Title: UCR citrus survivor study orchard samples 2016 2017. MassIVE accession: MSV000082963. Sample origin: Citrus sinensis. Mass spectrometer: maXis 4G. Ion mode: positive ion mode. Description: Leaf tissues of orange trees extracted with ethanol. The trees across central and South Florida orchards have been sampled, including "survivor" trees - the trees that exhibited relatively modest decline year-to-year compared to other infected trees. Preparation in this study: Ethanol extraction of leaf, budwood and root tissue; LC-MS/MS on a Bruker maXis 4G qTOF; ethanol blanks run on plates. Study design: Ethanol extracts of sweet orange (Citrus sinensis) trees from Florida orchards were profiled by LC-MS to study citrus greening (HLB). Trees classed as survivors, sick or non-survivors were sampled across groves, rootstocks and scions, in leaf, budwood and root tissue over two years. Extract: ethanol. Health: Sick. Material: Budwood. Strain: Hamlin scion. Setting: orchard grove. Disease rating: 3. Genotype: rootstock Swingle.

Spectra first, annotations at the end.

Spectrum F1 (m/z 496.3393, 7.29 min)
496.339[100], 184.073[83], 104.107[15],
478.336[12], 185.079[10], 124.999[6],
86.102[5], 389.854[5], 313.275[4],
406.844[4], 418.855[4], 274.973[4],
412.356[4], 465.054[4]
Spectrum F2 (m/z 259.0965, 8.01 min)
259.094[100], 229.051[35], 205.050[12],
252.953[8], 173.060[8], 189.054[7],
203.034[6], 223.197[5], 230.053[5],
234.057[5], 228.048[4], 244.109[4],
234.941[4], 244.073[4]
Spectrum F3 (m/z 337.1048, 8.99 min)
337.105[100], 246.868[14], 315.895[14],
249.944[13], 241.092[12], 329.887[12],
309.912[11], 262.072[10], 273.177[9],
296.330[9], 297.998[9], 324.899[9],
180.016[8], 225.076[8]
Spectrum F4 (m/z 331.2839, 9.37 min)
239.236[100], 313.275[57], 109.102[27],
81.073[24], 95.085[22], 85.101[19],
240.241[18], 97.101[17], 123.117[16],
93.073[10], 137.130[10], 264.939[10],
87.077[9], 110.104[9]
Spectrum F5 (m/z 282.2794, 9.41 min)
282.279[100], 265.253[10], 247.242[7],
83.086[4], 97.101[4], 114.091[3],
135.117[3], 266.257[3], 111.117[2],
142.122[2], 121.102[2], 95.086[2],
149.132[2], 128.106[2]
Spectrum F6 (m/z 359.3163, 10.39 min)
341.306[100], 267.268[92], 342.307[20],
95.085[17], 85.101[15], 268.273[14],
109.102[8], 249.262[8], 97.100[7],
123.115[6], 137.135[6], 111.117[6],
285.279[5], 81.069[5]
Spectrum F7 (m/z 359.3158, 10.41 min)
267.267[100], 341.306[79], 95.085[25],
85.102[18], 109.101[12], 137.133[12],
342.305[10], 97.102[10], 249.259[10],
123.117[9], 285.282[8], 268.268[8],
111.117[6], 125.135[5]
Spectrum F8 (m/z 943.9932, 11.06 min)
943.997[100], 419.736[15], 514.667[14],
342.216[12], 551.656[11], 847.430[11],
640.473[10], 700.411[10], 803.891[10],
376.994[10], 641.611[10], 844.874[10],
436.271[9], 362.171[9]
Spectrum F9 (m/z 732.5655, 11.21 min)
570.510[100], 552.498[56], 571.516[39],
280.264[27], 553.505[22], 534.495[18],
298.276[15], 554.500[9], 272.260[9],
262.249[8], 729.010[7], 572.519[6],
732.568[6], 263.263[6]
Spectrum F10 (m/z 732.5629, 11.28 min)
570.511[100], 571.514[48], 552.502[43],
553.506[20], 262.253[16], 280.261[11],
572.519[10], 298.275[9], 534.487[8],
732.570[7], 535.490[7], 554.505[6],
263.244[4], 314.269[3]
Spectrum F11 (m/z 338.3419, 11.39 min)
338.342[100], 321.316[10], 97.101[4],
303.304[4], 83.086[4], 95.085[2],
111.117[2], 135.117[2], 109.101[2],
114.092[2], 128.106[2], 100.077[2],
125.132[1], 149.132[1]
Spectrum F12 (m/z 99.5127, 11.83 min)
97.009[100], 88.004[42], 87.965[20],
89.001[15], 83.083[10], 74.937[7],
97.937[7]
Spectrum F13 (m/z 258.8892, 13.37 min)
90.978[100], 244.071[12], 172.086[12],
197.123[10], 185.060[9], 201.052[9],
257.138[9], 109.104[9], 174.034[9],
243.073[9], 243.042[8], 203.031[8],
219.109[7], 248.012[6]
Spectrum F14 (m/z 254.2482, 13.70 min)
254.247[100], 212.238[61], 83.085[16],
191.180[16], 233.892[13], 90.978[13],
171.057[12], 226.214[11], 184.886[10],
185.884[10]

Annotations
F1 (496.3393): LPC 16:0, C24H50NO7P, [M+H]+; lysophosphatidylcholine by its class-specific fragments.
F2 (259.0965): The ion is C15H15O4+. Estimated probability 0.99.
Ranked candidates for C15H14O4 [M+H]+: 5-Methoxyseselin, COc1cc2c(c3oc(=O)ccc13)C=CC(C)(C)O2, p=7%; Xanthoxyletin, COc1c2c(cc3oc(=O)ccc13)OC(C)(C)C=C2, p=5%; 4-methoxy-8,8-dimethylpyrano[2,3-f]chromen-2-one, COc1cc(=O)oc2c3c(ccc12)OC(C)(C)C=C3, p=4%; something else, p=84%
F3 (337.1048): No confident match or formula.
F4 (331.2839): The ion is C19H39O4+. Estimated probability 1.00.
F5 (282.2794): The ion is C18H36NO+. Likely class: Fatty Acyls. Estimated probability 0.98.
F6 (359.3163): The ion is C21H43O4+. Likely class: Glycerolipids.
F7 (359.3158): The ion is C21H43O4+. Likely class: Glycerolipids. Estimated probability 1.00.
F8 (943.9932): Unassigned.
F9 (732.5655): C40H78NO10+; most likely C40H77NO10 as [M+H]+. No structure assigned. Likely class: Sphingolipids. Estimated probability 0.95.
F10 (732.5629): C40H78NO10+; most likely C40H77NO10 as [M+H]+. No structure assigned. Likely class: Sphingolipids.
F11 (338.3419): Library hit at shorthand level: FA 22:1 amide | C22H43NO | [M+H]+. Belongs to fatty acid amide.
F12 (99.5127): Unknown.
F13 (258.8892): No annotation.
F14 (254.2482): The ion is C16H32NO+.
Ranked candidates for C16H31NO [M+H]+: N-[(Z)-tetradec-9-enyl]acetamide, CCCCC=CCCCCCCCCNC(C)=O, p=20%; something else, p=80%
